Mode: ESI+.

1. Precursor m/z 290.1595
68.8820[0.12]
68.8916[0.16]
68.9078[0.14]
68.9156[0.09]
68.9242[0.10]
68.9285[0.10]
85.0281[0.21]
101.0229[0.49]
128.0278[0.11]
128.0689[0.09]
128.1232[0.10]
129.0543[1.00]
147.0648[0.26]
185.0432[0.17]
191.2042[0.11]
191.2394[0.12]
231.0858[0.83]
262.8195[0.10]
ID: Composition C13H24NO6+; not identified further. Estimated probability 0.97. Retention time: 235 s.
Peak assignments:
- 231.0858 C10H15O6+ loss of C3H9N
- 147.0648 C6H11O4+
- 129.0543 C6H9O3+
- 101.0229 C4H5O3+
- 85.0281 C4H5O2+

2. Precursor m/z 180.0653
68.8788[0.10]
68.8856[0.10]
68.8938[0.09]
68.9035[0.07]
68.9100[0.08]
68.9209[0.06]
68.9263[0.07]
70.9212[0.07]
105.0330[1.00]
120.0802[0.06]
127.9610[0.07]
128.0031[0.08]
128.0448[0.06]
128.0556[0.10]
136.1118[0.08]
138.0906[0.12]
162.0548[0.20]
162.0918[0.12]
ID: Ion C9H10NO3+, likely [M+H]+ of C9H9NO3; structure open. Estimated probability 0.97. Retention time: 405 s.
Peak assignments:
- 162.0548 C9H8NO2+ loss of H2O
- 105.0330 C7H5O+ loss of C2H5NO2
Chance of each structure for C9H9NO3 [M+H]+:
- 0.32 Hippuric acid, O=C(O)CNC(=O)c1ccccc1
- 0.68 something else

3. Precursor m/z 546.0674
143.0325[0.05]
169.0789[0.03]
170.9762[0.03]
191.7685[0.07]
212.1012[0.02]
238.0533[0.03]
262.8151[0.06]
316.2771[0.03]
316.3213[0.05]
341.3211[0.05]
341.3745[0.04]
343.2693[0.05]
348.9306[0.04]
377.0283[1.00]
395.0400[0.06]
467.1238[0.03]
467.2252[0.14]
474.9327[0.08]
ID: Unassigned. Retention time: 162 s.

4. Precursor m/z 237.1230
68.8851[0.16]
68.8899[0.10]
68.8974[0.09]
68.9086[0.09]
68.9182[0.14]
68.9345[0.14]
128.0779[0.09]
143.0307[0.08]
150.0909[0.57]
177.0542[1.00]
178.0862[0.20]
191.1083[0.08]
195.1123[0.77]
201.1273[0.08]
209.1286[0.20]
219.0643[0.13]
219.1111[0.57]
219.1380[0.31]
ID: Composition C12H17N2O3+; not identified further. Estimated probability 0.93. Retention time: 327 s.
Peak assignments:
- 209.1286 C11H17N2O2+ loss of CO
- 195.1123 C10H15N2O2+ loss of C2H2O
- 178.0862 C10H12NO2+ loss of C2H5NO
- 177.0542 C10H9O3+ loss of C2H8N2
- 150.0909 C9H12NO+ loss of C3H5NO2

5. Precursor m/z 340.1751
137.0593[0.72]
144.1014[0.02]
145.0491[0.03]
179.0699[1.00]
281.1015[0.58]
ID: Composition C17H26NO6+; not identified further. Estimated probability 1.00. Retention time: 286 s.
Peak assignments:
- 281.1015 C14H17O6+ loss of C3H9N
- 179.0699 C10H11O3+
- 137.0593 C8H9O2+

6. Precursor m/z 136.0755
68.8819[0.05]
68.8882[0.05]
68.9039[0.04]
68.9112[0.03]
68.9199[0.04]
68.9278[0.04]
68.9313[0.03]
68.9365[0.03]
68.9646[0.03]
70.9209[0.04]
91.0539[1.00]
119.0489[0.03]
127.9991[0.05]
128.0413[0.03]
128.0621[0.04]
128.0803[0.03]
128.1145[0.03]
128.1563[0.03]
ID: Composition C8H10NO+; not identified further. Estimated probability 0.98. Retention time: 293 s.
Peak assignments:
- 91.0539 C7H7+ loss of CH3NO

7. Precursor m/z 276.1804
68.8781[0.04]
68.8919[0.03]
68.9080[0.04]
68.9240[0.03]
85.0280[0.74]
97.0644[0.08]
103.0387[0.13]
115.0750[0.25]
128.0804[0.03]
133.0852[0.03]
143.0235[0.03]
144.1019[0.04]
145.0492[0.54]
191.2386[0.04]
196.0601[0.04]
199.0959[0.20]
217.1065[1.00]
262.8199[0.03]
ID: [M+H]+ of CAR 6:0;O, C13H25NO5 (rule-based lipid annotation). Retention time: 220 s.
Peak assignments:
- 217.1065 C10H17O5+ loss of C3H9N
- 199.0959 C10H15O4+ loss of C3H11NO
- 145.0492 C6H9O4+
- 115.0750 C6H11O2+
- 103.0387 C4H7O3+
- 97.0644 C6H9O+
- 85.0280 C4H5O2+

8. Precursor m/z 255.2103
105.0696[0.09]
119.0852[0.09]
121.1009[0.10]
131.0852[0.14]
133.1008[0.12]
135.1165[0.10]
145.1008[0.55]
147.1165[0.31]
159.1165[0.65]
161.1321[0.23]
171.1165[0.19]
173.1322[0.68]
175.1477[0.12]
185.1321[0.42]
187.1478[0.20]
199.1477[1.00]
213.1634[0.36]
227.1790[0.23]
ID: Composition C19H27+; not identified further. Possibly formed in the source. Estimated probability 1.00. Retention time: 523 s.
Peak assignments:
- 227.1790 C17H23+ loss of C2H4
- 213.1634 C16H21+ loss of C3H6
- 199.1477 C15H19+ loss of C4H8
- 187.1478 C14H19+ loss of C5H8
- 185.1321 C14H17+ loss of C5H10
- 175.1477 C13H19+ loss of C6H8
- 173.1322 C13H17+ loss of C6H10
- 171.1165 C13H15+ loss of C6H12
- 161.1321 C12H17+ loss of C7H10
- 159.1165 C12H15+ loss of C7H12
- 147.1165 C11H15+
- 145.1008 C11H13+
- 135.1165 C10H15+
- 133.1008 C10H13+
- 131.0852 C10H11+
- 121.1009 C9H13+
- 119.0852 C9H11+
- 105.0696 C8H9+

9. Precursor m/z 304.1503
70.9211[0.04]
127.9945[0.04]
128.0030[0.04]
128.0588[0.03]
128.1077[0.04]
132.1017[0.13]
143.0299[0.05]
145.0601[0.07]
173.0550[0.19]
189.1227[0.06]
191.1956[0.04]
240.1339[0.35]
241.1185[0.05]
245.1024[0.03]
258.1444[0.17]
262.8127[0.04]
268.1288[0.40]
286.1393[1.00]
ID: Composition C12H22N3O6+; not identified further. Estimated probability 1.00. Retention time: 226 s.
Peak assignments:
- 286.1393 C12H20N3O5+ loss of H2O
- 268.1288 C12H18N3O4+ loss of 2 H2O
- 258.1444 C11H20N3O4+ loss of CH2O2
- 241.1185 C11H17N2O4+ loss of CH5NO2
- 240.1339 C11H18N3O3+ loss of CH2O2 + H2O
- 189.1227 C8H17N2O3+
- 173.0550 C6H9N2O4+
- 145.0601 C5H9N2O3+
- 132.1017 C6H14NO2+

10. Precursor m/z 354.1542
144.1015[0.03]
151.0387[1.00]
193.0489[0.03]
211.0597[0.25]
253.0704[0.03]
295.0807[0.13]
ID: Composition C17H24NO7+; not identified further. Estimated probability 1.00. Retention time: 264 s.
Peak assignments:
- 295.0807 C14H15O7+ loss of C3H9N
- 211.0597 C10H11O5+
- 151.0387 C8H7O3+

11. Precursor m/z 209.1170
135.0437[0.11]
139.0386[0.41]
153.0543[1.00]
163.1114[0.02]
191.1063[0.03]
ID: Composition C12H17O3+; not identified further. Estimated probability 1.00. Retention time: 576 s.
Peak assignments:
- 153.0543 C8H9O3+ loss of C4H8
- 139.0386 C7H7O3+ loss of C5H10
- 135.0437 C8H7O2+ loss of C4H10O

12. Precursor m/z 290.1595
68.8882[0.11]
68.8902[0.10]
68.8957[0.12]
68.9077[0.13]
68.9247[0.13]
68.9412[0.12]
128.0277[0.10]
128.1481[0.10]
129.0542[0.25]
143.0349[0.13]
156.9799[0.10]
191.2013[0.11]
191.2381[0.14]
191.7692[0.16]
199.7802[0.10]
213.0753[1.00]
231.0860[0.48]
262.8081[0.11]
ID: Composition C13H24NO6+; not identified further. Class: Fatty Acyls. Estimated probability 0.93. Retention time: 140 s.
Peak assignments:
- 231.0860 C10H15O6+ loss of C3H9N
- 213.0753 C10H13O5+ loss of C3H11NO
- 129.0542 C6H9O3+

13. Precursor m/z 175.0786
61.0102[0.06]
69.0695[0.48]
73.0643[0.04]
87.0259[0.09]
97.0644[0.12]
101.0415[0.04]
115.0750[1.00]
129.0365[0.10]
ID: Composition C8H15O2S+; not identified further. Estimated probability 0.99. Retention time: 277 s.
Peak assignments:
- 129.0365 C6H9OS+ loss of C2H6O
- 115.0750 C6H11O2+ loss of C2H4S
- 101.0415 C5H9S+ loss of C3H6O2
- 97.0644 C6H9O+ loss of C2H6OS
- 87.0259 C4H7S+ loss of C4H8O2
- 73.0643 C4H9O+
- 69.0695 C5H9+
- 61.0102 C2H5S+

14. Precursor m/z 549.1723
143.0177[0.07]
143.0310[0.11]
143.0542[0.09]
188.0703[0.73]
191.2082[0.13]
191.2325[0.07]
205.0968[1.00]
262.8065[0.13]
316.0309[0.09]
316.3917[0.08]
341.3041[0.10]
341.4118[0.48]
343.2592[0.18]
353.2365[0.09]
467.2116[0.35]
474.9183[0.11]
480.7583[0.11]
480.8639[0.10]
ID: No confident match or formula. Retention time: 227 s.

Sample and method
Species: Homo sapiens
MS platform: LTQ Orbitrap
Sample metadata: treatment: bilberry (Vaccinium myrtillus) supplement; material: urine; method: positive ionization, DDA, LTQ Orbitrap; time: 48 h
Data set: FBMN Bilberry Blueberry Intervention Human Trial Urine
